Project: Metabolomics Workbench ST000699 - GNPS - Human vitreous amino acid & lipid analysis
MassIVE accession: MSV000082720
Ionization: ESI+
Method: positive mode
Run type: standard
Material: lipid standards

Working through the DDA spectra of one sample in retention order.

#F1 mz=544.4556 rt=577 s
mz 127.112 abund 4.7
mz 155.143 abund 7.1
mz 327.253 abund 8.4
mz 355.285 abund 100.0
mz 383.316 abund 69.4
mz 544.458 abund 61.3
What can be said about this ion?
Likely formula C31H58O6 ([M+NH4]+, ion C31H62NO6+). Estimated probability 0.99.
Fragment ions: m/z 544.458 C31H62NO6+ precursor; m/z 383.316 C23H43O4+ (loss of C8H19NO2); m/z 355.285 C21H39O4+ (loss of C10H23NO2); m/z 327.253 C19H35O4+; m/z 155.143 C10H19O+; m/z 127.112 C8H15O+

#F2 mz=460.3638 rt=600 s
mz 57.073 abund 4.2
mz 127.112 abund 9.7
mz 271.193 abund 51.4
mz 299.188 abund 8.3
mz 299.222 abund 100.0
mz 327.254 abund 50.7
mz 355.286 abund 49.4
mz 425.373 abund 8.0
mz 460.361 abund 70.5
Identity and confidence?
Likely formula C25H46O6 ([M+NH4]+, ion C25H50NO6+). Estimated probability 0.99.
Fragment ions: m/z 460.361 C25H50NO6+ precursor; m/z 355.286 C21H39O4+ (loss of C4H11NO2); m/z 327.254 C19H35O4+ (loss of C6H15NO2); m/z 299.222 C17H31O4+ (loss of C8H19NO2); m/z 271.193 C15H27O4+ (loss of C10H23NO2); m/z 127.112 C8H15O+

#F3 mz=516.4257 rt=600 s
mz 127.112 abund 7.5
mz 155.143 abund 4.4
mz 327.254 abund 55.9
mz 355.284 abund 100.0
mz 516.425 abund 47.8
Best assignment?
Likely formula C29H54O6 ([M+NH4]+, ion C29H58NO6+). Likely class: Glycerolipids. Estimated probability 0.99.
Fragment ions: m/z 516.425 C29H58NO6+ precursor; m/z 355.284 C21H39O4+ (loss of C8H19NO2); m/z 327.254 C19H35O4+ (loss of C10H23NO2); m/z 155.143 C10H19O+; m/z 127.112 C8H15O+

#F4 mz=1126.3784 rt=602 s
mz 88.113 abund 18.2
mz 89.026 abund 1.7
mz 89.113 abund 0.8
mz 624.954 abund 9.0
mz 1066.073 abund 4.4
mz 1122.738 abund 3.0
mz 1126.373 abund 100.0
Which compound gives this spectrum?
Unassigned.

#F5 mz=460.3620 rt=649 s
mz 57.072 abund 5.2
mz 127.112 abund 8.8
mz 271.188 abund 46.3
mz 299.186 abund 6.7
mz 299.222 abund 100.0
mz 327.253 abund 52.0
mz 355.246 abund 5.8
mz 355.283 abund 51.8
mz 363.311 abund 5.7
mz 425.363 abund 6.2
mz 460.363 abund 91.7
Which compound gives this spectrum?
Likely formula C25H46O6 ([M+NH4]+, ion C25H50NO6+). Estimated probability 0.99.
Fragment ions: m/z 460.363 C25H50NO6+ precursor; m/z 363.311 C20H43O5+ (loss of C5H7NO); m/z 355.283 C21H39O4+ (loss of C4H11NO2); m/z 327.253 C19H35O4+ (loss of C6H15NO2); m/z 299.222 C17H31O4+ (loss of C8H19NO2); m/z 127.112 C8H15O+
